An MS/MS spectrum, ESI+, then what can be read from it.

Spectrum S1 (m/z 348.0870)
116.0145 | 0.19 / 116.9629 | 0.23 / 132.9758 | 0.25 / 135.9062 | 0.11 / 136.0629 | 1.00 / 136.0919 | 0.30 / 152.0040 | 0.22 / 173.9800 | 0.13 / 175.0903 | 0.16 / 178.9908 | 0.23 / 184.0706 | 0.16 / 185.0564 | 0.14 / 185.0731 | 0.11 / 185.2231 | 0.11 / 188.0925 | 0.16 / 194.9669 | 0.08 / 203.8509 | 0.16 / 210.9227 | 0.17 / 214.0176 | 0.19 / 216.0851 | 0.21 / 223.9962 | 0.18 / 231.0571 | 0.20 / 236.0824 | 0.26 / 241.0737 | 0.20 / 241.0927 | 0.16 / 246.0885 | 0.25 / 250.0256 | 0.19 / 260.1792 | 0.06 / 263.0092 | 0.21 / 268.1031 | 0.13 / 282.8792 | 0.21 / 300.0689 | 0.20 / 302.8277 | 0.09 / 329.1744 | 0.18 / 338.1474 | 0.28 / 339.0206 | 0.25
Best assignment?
Ion C16H15FN3O3S+; neutral C16H14FN3O3S, RDBE 11; structure open. RT = 266 s.
Annotated peaks: 116.9629: C3HO3S+; 132.9758: C4H2FO2S+; 184.0706: C7H10N3O3+; 185.0564: C8H10FN2S+; 246.0885: C12H12N3O3+; 250.0256: C10H8N3O3S+; 300.0689: C16H14NO3S+
